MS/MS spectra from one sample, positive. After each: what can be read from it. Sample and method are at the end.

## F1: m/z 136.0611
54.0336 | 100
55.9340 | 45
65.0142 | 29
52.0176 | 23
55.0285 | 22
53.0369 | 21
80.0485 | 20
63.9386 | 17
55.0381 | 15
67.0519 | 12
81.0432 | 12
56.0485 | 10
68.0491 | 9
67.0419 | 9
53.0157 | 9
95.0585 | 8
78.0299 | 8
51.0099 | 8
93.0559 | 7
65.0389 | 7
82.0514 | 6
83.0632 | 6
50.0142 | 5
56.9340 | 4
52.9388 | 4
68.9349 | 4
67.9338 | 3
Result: Peaks explained: 65.0142 C3HN2+, 54.0336 C3H4N+, 52.0176 C3H2N+. Ion formula C5H6N5+; adduct and structure open. Estimated probability 0.98. It comes off at 0.6 min.

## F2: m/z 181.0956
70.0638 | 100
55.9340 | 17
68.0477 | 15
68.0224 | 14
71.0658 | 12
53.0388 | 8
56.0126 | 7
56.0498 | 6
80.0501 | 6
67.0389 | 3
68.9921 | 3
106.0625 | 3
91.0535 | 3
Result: Ion formula C9H13N2O2+; adduct and structure open. Estimated probability 0.99. It comes off at 0.6 min.

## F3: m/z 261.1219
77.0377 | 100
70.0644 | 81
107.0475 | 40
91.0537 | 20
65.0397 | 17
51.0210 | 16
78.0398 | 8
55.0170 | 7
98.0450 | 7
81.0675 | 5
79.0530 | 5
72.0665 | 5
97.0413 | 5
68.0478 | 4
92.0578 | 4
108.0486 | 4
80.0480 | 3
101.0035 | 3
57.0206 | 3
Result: Fragment formulas: 107.0475 C7H7O+, 91.0537 C7H7+, 77.0377 C6H5+, 70.0644 C4H8N+. cyclo(tyrosyl-prolyl), O=C1NC(Cc2ccc(O)cc2)C(=O)N2CCCC12 or a close isomer (C14H16N2O3, [M+H]+). Estimated probability 0.91. It comes off at 1.0 min.
Possible structures for C14H16N2O3 [M+H]+ (probability): cyclo(tyrosyl-prolyl), O=C1NC(Cc2ccc(O)cc2)C(=O)N2CCCC12: 91%; none of these: 9%

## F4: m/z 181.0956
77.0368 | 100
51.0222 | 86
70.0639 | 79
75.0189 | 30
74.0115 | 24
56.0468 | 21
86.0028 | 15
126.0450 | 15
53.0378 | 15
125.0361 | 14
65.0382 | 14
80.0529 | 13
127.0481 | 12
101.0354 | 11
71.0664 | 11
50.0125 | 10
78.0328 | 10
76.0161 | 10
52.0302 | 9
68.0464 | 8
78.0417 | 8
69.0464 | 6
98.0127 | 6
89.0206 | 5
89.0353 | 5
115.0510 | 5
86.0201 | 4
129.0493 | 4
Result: Main product ions: 101.0354 C3H5N2O2+, 77.0368 C6H5+, 70.0639 C4H8N+, 65.0382 C5H5+, 53.0378 C4H5+, 51.0222 C4H3+. Ion formula C9H13N2O2+; adduct and structure open. Estimated probability 0.94. It comes off at 1.1 min.

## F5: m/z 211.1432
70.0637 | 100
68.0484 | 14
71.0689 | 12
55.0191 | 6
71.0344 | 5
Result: Fragments: 70.0637 C4H8N+, 68.0484 C4H6N+. Ion C11H19N2O2+, likely [M+H]+ of C11H18N2O2; structure open. Class: Carboxylic acids and derivatives. Estimated probability 0.96. It comes off at 1.3 min.
Possible structures for C11H18N2O2 [M+H]+ (probability): Cyclo(proline-leucine), CC(C)CC1NC(=O)C2CCCN2C1=O: 50%; none of these: 50%

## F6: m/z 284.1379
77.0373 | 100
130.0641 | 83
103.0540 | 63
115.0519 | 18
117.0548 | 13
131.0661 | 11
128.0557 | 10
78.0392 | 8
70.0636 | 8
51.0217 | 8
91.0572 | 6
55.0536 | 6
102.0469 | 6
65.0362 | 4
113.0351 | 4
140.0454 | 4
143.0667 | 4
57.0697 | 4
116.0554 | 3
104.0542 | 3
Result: Fragments: 130.0641 C9H8N+, 77.0373 C6H5+. [M+H]+ of C16H17N3O2. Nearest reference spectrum cyclo(L-Trp-L-Pro), O=C1NC(Cc2c[nH]c3ccccc23)C(=O)N2CCCC12; the fit is partial, so an isomer is as likely. It comes off at 1.4 min.

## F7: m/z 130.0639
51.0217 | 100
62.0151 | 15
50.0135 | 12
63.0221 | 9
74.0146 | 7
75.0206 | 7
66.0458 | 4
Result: Fragment formulas: 63.0221 C5H3+, 51.0217 C4H3+. Putatively Quinoline (C9H7N, [M+H]+): c1ccc2ncccc2c1 May be an in-source fragment of F6. It comes off at 1.4 min.

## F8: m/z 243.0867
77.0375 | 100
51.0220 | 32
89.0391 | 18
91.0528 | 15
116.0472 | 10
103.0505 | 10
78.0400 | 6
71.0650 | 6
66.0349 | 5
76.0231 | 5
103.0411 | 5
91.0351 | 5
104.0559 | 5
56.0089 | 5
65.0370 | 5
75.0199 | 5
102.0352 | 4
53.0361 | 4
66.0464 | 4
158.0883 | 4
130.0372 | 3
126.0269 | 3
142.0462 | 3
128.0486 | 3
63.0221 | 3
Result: Marker ions: 77.0375 phenyl. C12H10N4O2, [M+H]+: lumichrome or an isomer (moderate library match). Cc1cc2nc3nc(O)nc(O)c3nc2cc1C. It comes off at 1.4 min.

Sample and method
Organism: Antarctic bacteria
Acquired on: Agilent QTOF
Study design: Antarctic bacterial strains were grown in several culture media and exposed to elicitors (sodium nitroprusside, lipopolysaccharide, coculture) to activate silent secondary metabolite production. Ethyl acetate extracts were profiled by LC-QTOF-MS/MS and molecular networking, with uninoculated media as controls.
Sample metadata: medium: YES
Project: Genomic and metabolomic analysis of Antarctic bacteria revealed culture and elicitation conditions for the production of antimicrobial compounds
Tags: Metabolome, Antarctic, Bacteria
